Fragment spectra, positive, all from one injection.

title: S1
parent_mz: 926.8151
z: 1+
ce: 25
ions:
- [605.549, 999, "C39H73O4+"]
- [603.534, 729, "C39H71O4+"]
- [627.533, 541]
- [339.289, 437, "C21H39O3+"]
- [203.179, 357, "C15H23+"]
- [95.086, 353, "C7H11+"]
- [625.518, 341, "C41H69O4+"]
- [81.070, 259, "C6H9+"]
- [653.551, 252, "C43H73O4+"]
- [341.305, 244, "C21H41O3+"]
ID: Best ion formula, uncertain: C59H108NO6+. It comes off at 17.5 min.

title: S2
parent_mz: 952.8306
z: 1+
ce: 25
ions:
- [653.549, 999, "C43H73O4+"]
- [577.518, 662, "C37H69O4+"]
- [605.549, 655, "C39H73O4+"]
- [679.565, 568, "C45H75O4+"]
- [631.565, 532, "C41H75O4+"]
- [95.086, 521, "C7H11+"]
- [81.070, 494, "C6H9+"]
- [651.533, 476]
- [339.289, 371, "C21H39O3+"]
- [109.101, 362, "C8H13+"]
ID: C61H110NO6+; most likely C61H106O6 as [M+NH4]+. No structure assigned. Class: Glycerolipids. It comes off at 17.5 min.

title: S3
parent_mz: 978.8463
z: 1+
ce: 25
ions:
- [679.565, 999, "C45H75O4+"]
- [577.518, 717, "C37H69O4+"]
- [95.086, 588, "C7H11+"]
- [603.534, 565, "C39H71O4+"]
- [605.549, 486]
- [81.070, 451, "C6H9+"]
- [705.580, 448, "C47H77O4+"]
- [109.101, 350, "C8H13+"]
- [121.101, 334, "C9H13+"]
- [135.117, 303, "C10H15+"]
ID: The ion is C63H112NO6+. It comes off at 17.5 min.

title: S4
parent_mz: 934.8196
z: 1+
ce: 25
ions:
- [102.128, 999]
- [651.533, 933, "C43H71O4+"]
- [589.555, 627, "C39H73O3+"]
- [97.101, 333, "C7H13+"]
- [83.086, 302, "C6H11+"]
- [95.086, 200, "C7H11+"]
- [85.102, 198, "C6H13+"]
- [81.070, 197, "C6H9+"]
- [111.117, 188, "C8H15+"]
- [109.101, 141, "C8H13+"]
ID: The ion is C61H108NO5+. It comes off at 17.5 min.

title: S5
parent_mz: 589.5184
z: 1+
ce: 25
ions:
- [589.517, 999, "C38H69O4+ precursor"]
- [95.086, 256, "C7H11+"]
- [83.086, 237, "C6H11+"]
- [97.101, 209, "C7H13+"]
- [81.070, 203, "C6H9+"]
- [109.101, 148, "C8H13+"]
- [121.101, 141, "C9H13+"]
- [135.117, 124, "C10H15+"]
- [313.273, 105]
- [111.117, 102, "C8H15+"]
ID: The ion is C38H69O4+. It comes off at 17.5 min.

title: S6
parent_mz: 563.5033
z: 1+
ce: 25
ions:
- [85.102, 999, "C6H13+"]
- [83.086, 280, "C6H11+"]
- [95.086, 271, "C7H11+"]
- [97.101, 261, "C7H13+"]
- [81.070, 188, "C6H9+"]
- [99.117, 173, "C7H15+"]
- [109.101, 162, "C8H13+"]
- [111.117, 132, "C8H15+"]
- [135.117, 95, "C10H15+"]
- [121.101, 90, "C9H13+"]
ID: C36H67O4+; most likely C36H68O5 as [M+H-H2O]+. No structure assigned. It comes off at 17.5 min.

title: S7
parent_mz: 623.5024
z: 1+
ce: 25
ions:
- [623.502, 999, "C41H67O4+ precursor"]
- [95.086, 206, "C7H11+"]
- [81.070, 178, "C6H9+"]
- [91.055, 138, "C7H7+"]
- [109.101, 127, "C8H13+"]
- [131.085, 123, "C10H11+"]
- [93.070, 123, "C7H9+"]
- [85.102, 113, "C6H13+"]
- [313.273, 111, "C19H37O3+"]
- [119.086, 111, "C9H11+"]
ID: C41H67O4+; most likely C41H68O5 as [M+H-H2O]+. No structure assigned. It comes off at 17.5 min.

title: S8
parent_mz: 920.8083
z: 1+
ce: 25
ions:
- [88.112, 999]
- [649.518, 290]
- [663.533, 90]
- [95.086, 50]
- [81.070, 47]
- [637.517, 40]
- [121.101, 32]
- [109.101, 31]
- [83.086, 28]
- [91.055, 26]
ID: No annotation. It comes off at 17.6 min.

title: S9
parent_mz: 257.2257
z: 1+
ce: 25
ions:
- [257.226, 999, "C19H29+ precursor"]
- [147.116, 125, "C11H15+"]
- [161.132, 125, "C12H17+ (loss of C7H12)"]
- [175.148, 119, "C13H19+ (loss of C6H10)"]
- [95.086, 91, "C7H11+"]
- [135.117, 78, "C10H15+"]
- [109.101, 73, "C8H13+"]
- [215.127, 63]
- [149.132, 59, "C11H17+"]
- [121.101, 49, "C9H13+"]
ID: The ion is C19H29+. It comes off at 17.6 min.
Chance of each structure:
- Androstane-3,17-diol, CC12CCC3C(CCC4CC(O)CCC43C)C1CCC2O as [M+H-2H2O]+, p=0.16
- CC12CCCC1C1CC=C3CC(O)CCC3(C)C1CC2 as [M+H-H2O]+, p=0.09
- CC12CCCC=C1CCC1C2CCC2(C)C(O)CCC12 as [M+H-H2O]+, p=0.09
- other, p=0.66

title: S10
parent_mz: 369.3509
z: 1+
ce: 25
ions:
- [369.351, 999, "C27H45+ precursor"]
- [147.116, 153, "C11H15+"]
- [161.132, 132, "C12H17+"]
- [135.117, 97, "C10H15+"]
- [95.086, 63, "C7H11+"]
- [109.101, 61, "C8H13+"]
- [175.148, 56, "C13H19+"]
- [149.132, 53, "C11H17+"]
- [243.210, 52, "C18H27+"]
- [81.070, 50, "C6H9+"]
ID: The ion is C27H45+. Class: Steroids and steroid derivatives. It comes off at 17.6 min.

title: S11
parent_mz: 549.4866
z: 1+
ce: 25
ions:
- [549.486, 999, "C35H65O4+ precursor"]
- [95.086, 232, "C7H11+"]
- [81.070, 152, "C6H9+"]
- [109.101, 136, "C8H13+"]
- [83.086, 129, "C6H11+"]
- [97.101, 114, "C7H13+"]
- [85.102, 105, "C6H13+"]
- [123.117, 87, "C9H15+"]
- [121.101, 78, "C9H13+"]
- [211.205, 75, "C14H27O+"]
ID: The ion is C35H65O4+. It comes off at 17.6 min.

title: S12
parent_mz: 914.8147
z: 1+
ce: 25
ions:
- [615.533, 999]
- [603.534, 861, "C39H71O4+"]
- [577.518, 508, "C37H69O4+"]
- [339.289, 441, "C21H39O3+"]
- [641.549, 368]
- [95.086, 359, "C7H11+"]
- [81.070, 312, "C6H9+"]
- [617.548, 250]
- [109.101, 236, "C8H13+"]
- [589.519, 220, "C38H69O4+"]
ID: [M+NH4]+ of TG 55:4, C58H104O6 (rule-based lipid annotation). It comes off at 17.6 min.

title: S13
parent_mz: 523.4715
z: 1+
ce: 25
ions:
- [523.471, 999, "C33H63O4+ precursor"]
- [95.086, 221, "C7H11+"]
- [85.102, 161, "C6H13+"]
- [109.101, 138, "C8H13+"]
- [211.205, 127, "C14H27O+"]
- [81.070, 123, "C6H9+"]
- [83.086, 94, "C6H11+"]
- [123.117, 81, "C9H15+"]
- [239.237, 79, "C16H31O+"]
- [97.101, 73, "C7H13+"]
ID: Best ion formula, uncertain: C33H63O4+. It comes off at 17.6 min.

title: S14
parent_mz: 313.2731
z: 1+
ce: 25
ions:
- [313.273, 999, "C19H37O3+ precursor"]
- [95.086, 92, "C7H11+"]
- [85.102, 85, "C6H13+"]
- [257.247, 56, "C16H33O2+ (loss of C3H4O)"]
- [81.070, 53, "C6H9+"]
- [109.101, 53, "C8H13+"]
- [83.086, 51, "C6H11+"]
- [97.101, 36, "C7H13+"]
- [239.236, 31]
- [123.117, 29, "C9H15+"]
ID: The ion is C19H37O3+. Possibly formed in the source. It comes off at 17.6 min.

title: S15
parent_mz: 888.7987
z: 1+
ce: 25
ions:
- [577.518, 999, "C37H69O4+"]
- [589.518, 933, "C38H69O4+"]
- [615.533, 479, "C40H71O4+"]
- [95.086, 358, "C7H11+"]
- [603.533, 317]
- [81.070, 263, "C6H9+"]
- [591.533, 262]
- [339.289, 260, "C21H39O3+"]
- [313.273, 225, "C19H37O3+"]
- [109.101, 217, "C8H13+"]
ID: triacylglycerol; TG 53:3; C56H102O6; [M+NH4]+. It comes off at 17.6 min.

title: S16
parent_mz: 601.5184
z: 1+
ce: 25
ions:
- [601.517, 999, "C39H69O4+ precursor"]
- [95.086, 251, "C7H11+"]
- [81.070, 216, "C6H9+"]
- [109.101, 145, "C8H13+"]
- [83.086, 111, "C6H11+"]
- [121.101, 106, "C9H13+"]
- [97.101, 94, "C7H13+"]
- [135.117, 89, "C10H15+"]
- [123.117, 89, "C9H15+"]
- [265.252, 75, "C18H33O+"]
ID: The ion is C39H69O4+. It comes off at 17.6 min.

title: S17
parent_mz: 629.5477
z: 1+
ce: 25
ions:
- [629.549, 999, "C41H73O4+ precursor"]
- [95.086, 250, "C7H11+"]
- [81.070, 198, "C6H9+"]
- [109.101, 158, "C8H13+"]
- [83.086, 118, "C6H11+"]
- [121.101, 110, "C9H13+"]
- [97.101, 99, "C7H13+"]
- [135.117, 94, "C10H15+"]
- [123.117, 78, "C9H15+"]
- [265.252, 61, "C18H33O+"]
ID: Best ion formula, uncertain: C41H73O4+. It comes off at 17.6 min.

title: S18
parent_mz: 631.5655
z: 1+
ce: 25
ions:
- [631.564, 999, "C41H75O4+ precursor"]
- [95.086, 182, "C7H11+"]
- [81.070, 149, "C6H9+"]
- [83.086, 131, "C6H11+"]
- [97.101, 122, "C7H13+"]
- [109.101, 115, "C8H13+"]
- [121.101, 93, "C9H13+"]
- [135.117, 92, "C10H15+"]
- [293.283, 76]
- [265.252, 71]
ID: The ion is C41H75O4+. It comes off at 17.6 min.

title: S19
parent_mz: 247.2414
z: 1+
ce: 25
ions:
- [247.242, 999, "C18H31+ precursor"]
- [121.101, 222, "C9H13+"]
- [135.117, 218, "C10H15+"]
- [149.132, 106, "C11H17+ (loss of C7H14)"]
- [95.086, 87, "C7H11+"]
- [81.070, 74, "C6H9+"]
- [107.086, 61, "C8H11+"]
- [109.101, 52, "C8H13+"]
- [163.148, 46, "C12H19+ (loss of C6H12)"]
- [93.070, 42, "C7H9+"]
ID: The ion is C18H31+. Possibly formed in the source. It comes off at 17.6 min.

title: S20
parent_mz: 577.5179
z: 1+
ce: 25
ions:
- [577.518, 999, "C37H69O4+ precursor"]
- [95.086, 246, "C7H11+"]
- [83.086, 164, "C6H11+"]
- [81.070, 161, "C6H9+"]
- [109.101, 159, "C8H13+"]
- [97.101, 124, "C7H13+"]
- [85.102, 100, "C6H13+"]
- [265.252, 92, "C18H33O+"]
- [239.236, 87, "C16H31O+"]
- [135.117, 82, "C10H15+"]
ID: The ion is C37H69O4+. May be an in-source fragment of S15. It comes off at 17.6 min.

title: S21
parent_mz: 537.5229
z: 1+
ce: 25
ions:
- [85.102, 999, "C6H13+"]
- [95.086, 255, "C7H11+"]
- [109.101, 173, "C8H13+"]
- [81.070, 166, "C6H9+"]
- [83.086, 157, "C6H11+"]
- [99.117, 136, "C7H15+"]
- [97.101, 123, "C7H13+"]
- [123.117, 102, "C9H15+"]
- [239.236, 84, "C16H31O+"]
- [113.133, 77, "C8H17+"]
ID: The ion is best explained as C35H69O3+. It comes off at 17.6 min.

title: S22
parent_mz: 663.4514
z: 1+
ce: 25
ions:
- [495.265, 999, "C30H40O4P+"]
- [551.327, 775, "C34H48O4P+"]
- [607.390, 471, "C38H56O4P+ (loss of C4H8)"]
- [439.203, 189, "C26H32O4P+"]
- [663.449, 86, "C42H64O4P+ precursor"]
- [95.086, 44]
- [81.070, 38]
- [109.101, 30]
- [83.086, 30]
- [97.102, 27]
ID: Neutral formula C42H63O4P ([M+H]+); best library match Tris(2,4-di-tert-butylphenyl)phosphate, SMILES CC(C)(C)c1ccc(OP(=O)(Oc2ccc(C(C)(C)C)cc2C(C)(C)C)Oc2ccc(C(C)(C)C)cc2C(C)(C)C)c(C(C)(C)C)c1. It comes off at 17.6 min.

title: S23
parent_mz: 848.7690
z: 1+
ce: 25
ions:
- [549.487, 999, "C35H65O4+"]
- [575.502, 530, "C37H67O4+"]
- [577.518, 522, "C37H69O4+"]
- [603.534, 250, "C39H71O4+"]
- [95.086, 153, "C7H11+"]
- [81.070, 119, "C6H9+"]
- [109.101, 94, "C8H13+"]
- [265.252, 92, "C18H33O+"]
- [83.086, 92, "C6H11+"]
- [97.101, 86, "C7H13+"]
ID: triacylglycerol; TG 50:2; C53H98O6; [M+NH4]+. Only the total of carbons and double bonds is known. It comes off at 17.6 min.

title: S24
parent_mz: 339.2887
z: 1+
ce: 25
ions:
- [339.289, 999, "C21H39O3+ precursor"]
- [95.086, 105, "C7H11+"]
- [83.086, 99, "C6H11+"]
- [97.101, 85, "C7H13+"]
- [81.070, 80, "C6H9+"]
- [121.101, 69, "C9H13+"]
- [135.117, 65, "C10H15+"]
- [109.101, 65, "C8H13+"]
- [149.132, 35, "C11H17+"]
- [111.117, 35, "C8H15+"]
ID: The ion is C21H39O3+. Class: Glycerolipids. It comes off at 17.6 min.

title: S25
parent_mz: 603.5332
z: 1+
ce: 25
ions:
- [603.533, 999, "C39H71O4+ precursor"]
- [95.086, 245, "C7H11+"]
- [81.070, 180, "C6H9+"]
- [83.086, 178, "C6H11+"]
- [265.252, 174, "C18H33O+"]
- [97.101, 159, "C7H13+"]
- [109.101, 154, "C8H13+"]
- [121.101, 149, "C9H13+"]
- [135.117, 138, "C10H15+"]
- [247.241, 73, "C18H31+"]
ID: The ion is C39H71O4+. Co-elutes with S23, which gives this ion as a fragment: possibly formed in the source. It comes off at 17.6 min.

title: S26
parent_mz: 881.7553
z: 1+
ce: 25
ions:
- [881.754, 999, "C55H102NaO6+ precursor"]
- [599.500, 105, "C37H68NaO4+"]
- [577.518, 67]
- [625.515, 59, "C39H70NaO4+"]
- [603.533, 32, "C37H72NaO4+"]
- [95.086, 12, "C7H11+"]
- [83.086, 9, "C6H11+"]
- [81.070, 9, "C6H9+"]
- [265.252, 8, "C18H33O+"]
- [109.101, 8, "C8H13+"]
ID: C55H102NaO6+; most likely C55H102O6 as [M+Na]+. No structure assigned. It comes off at 17.6 min.

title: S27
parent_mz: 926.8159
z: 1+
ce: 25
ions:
- [579.534, 999, "C37H71O4+"]
- [627.534, 621, "C41H71O4+"]
- [605.549, 513]
- [603.533, 467, "C39H71O4+"]
- [577.517, 448]
- [95.086, 428, "C7H11+"]
- [625.518, 396, "C41H69O4+"]
- [653.549, 363, "C43H73O4+"]
- [81.070, 325, "C6H9+"]
- [109.101, 285, "C8H13+"]
ID: [M+NH4]+ of TG 56:5, C59H104O6 (rule-based lipid annotation). It comes off at 17.6 min.

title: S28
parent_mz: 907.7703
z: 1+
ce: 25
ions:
- [907.769, 999, "C57H104NaO6+ precursor"]
- [625.515, 133, "C39H70NaO4+"]
- [603.533, 75]
- [651.531, 15, "C41H72NaO4+"]
- [599.501, 13, "C37H68NaO4+"]
- [265.252, 12, "C18H33O+"]
- [95.086, 11, "C7H11+"]
- [109.101, 10, "C8H13+"]
- [81.070, 9, "C6H9+"]
- [577.518, 8]
ID: C57H104NaO6+; most likely C57H104O6 as [M+Na]+. No structure assigned. Class: Glycerolipids. It comes off at 17.6 min.

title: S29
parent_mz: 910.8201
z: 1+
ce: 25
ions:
- [563.539, 999, "C37H71O3+"]
- [85.102, 664, "C6H13+"]
- [611.540, 426, "C41H71O3+"]
- [651.533, 244]
- [97.101, 210, "C7H13+"]
- [81.070, 172, "C6H9+"]
- [83.086, 170, "C6H11+"]
- [95.086, 165, "C7H11+"]
- [313.251, 156]
- [99.117, 132, "C7H15+"]
ID: C59H108NO5+; most likely C59H104O5 as [M+NH4]+. No structure assigned. It comes off at 17.6 min.

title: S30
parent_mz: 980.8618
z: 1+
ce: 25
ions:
- [681.580, 999, "C45H77O4+"]
- [603.534, 634, "C39H71O4+"]
- [95.086, 266, "C7H11+"]
- [81.070, 203, "C6H9+"]
- [109.101, 172, "C8H13+"]
- [121.101, 172, "C9H13+"]
- [343.299, 166, "C24H39O+"]
- [265.252, 153, "C18H33O+"]
- [135.117, 150, "C10H15+"]
- [631.564, 141]
ID: Level 3: TG 60:6 | C63H110O6 | [M+NH4]+. Only the total of carbons and double bonds is known. It comes off at 17.6 min.

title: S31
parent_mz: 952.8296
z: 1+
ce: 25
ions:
- [605.549, 999, "C39H73O4+"]
- [651.533, 323, "C43H71O4+"]
- [653.549, 317, "C43H73O4+"]
- [95.086, 294, "C7H11+"]
- [81.070, 219, "C6H9+"]
- [109.101, 188, "C8H13+"]
- [341.305, 170, "C21H41O3+"]
- [603.533, 152]
- [97.101, 148, "C7H13+"]
- [579.532, 147]
ID: Best ion formula, uncertain: C61H110NO6+. It comes off at 17.7 min.

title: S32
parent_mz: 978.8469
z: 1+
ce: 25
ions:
- [633.580, 999, "C41H77O4+"]
- [631.564, 348]
- [95.086, 336, "C7H11+"]
- [605.549, 290, "C39H73O4+"]
- [81.070, 258, "C6H9+"]
- [679.565, 238, "C45H75O4+"]
- [109.101, 217, "C8H13+"]
- [651.533, 193]
- [83.086, 178, "C6H11+"]
- [121.101, 162, "C9H13+"]
ID: C63H112NO6+; most likely C63H108O6 as [M+NH4]+. No structure assigned. Class: Glycerolipids. It comes off at 17.7 min.

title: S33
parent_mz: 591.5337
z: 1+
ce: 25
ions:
- [591.533, 999, "C38H71O4+ precursor"]
- [95.086, 197, "C7H11+"]
- [83.086, 140, "C6H11+"]
- [81.070, 140, "C6H9+"]
- [109.101, 137, "C8H13+"]
- [97.101, 133, "C7H13+"]
- [123.117, 78, "C9H15+"]
- [265.252, 73, "C18H33O+"]
- [111.117, 60, "C8H15+"]
- [121.101, 54, "C9H13+"]
ID: The ion is C38H71O4+. Class: Glycerolipids. It comes off at 17.7 min.

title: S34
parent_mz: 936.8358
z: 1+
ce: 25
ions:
- [563.539, 999, "C37H71O3+"]
- [85.102, 613, "C6H13+"]
- [97.102, 433, "C7H13+"]
- [83.086, 419, "C6H11+"]
- [589.553, 341]
- [95.086, 322, "C7H11+"]
- [81.070, 302, "C6H9+"]
- [637.554, 300, "C43H73O3+"]
- [102.128, 294, "C6H16N+"]
- [651.531, 232]
ID: The ion is C61H110NO5+. This ion alone may not settle the call. It comes off at 17.7 min.

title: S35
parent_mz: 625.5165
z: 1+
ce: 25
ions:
- [625.517, 999, "C41H69O4+ precursor"]
- [339.289, 249, "C21H39O3+"]
- [95.086, 238, "C7H11+"]
- [81.070, 172, "C6H9+"]
- [109.101, 133, "C8H13+"]
- [91.055, 133, "C7H7+"]
- [93.070, 117, "C7H9+"]
- [119.086, 113, "C9H11+"]
- [83.086, 107, "C6H11+"]
- [121.101, 101, "C9H13+"]
ID: C41H69O4+; most likely C41H70O5 as [M+H-H2O]+. No structure assigned. It comes off at 17.7 min.

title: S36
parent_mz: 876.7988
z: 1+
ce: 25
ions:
- [577.518, 999, "C37H69O4+"]
- [603.534, 484, "C39H71O4+"]
- [95.086, 120, "C7H11+"]
- [265.252, 85, "C18H33O+"]
- [81.070, 82, "C6H9+"]
- [83.086, 77, "C6H11+"]
- [575.501, 74]
- [605.546, 73]
- [109.101, 72, "C8H13+"]
- [97.101, 68, "C7H13+"]
ID: triacylglycerol; TG 52:2; C55H102O6; [M+NH4]+. Only the total of carbons and double bonds is known. It comes off at 17.7 min.

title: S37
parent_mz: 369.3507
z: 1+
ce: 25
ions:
- [369.351, 999, "C27H45+ precursor"]
- [147.117, 160, "C11H15+"]
- [161.132, 132, "C12H17+"]
- [135.117, 103, "C10H15+"]
- [109.101, 72, "C8H13+"]
- [95.086, 71, "C7H11+"]
- [243.210, 67, "C18H27+"]
- [175.148, 65, "C13H19+"]
- [149.132, 62, "C11H17+"]
- [215.179, 54, "C16H23+"]
ID: The ion is C27H45+. Possibly formed in the source. It comes off at 17.7 min.

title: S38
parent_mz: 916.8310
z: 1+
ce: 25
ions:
- [617.549, 999, "C40H73O4+"]
- [603.534, 529, "C39H71O4+"]
- [589.518, 142, "C38H69O4+"]
- [95.086, 96, "C7H11+"]
- [631.565, 94, "C41H75O4+"]
- [265.252, 90, "C18H33O+"]
- [97.101, 67, "C7H13+"]
- [83.086, 66, "C6H11+"]
- [109.101, 66, "C8H13+"]
- [81.070, 66, "C6H9+"]
ID: [M+NH4]+ of TG 55:3, C58H106O6 (rule-based lipid annotation). It comes off at 17.7 min.

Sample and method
Sample origin: Homo sapiens
Instrument: ABI Sciex 6600 TripleTOF
This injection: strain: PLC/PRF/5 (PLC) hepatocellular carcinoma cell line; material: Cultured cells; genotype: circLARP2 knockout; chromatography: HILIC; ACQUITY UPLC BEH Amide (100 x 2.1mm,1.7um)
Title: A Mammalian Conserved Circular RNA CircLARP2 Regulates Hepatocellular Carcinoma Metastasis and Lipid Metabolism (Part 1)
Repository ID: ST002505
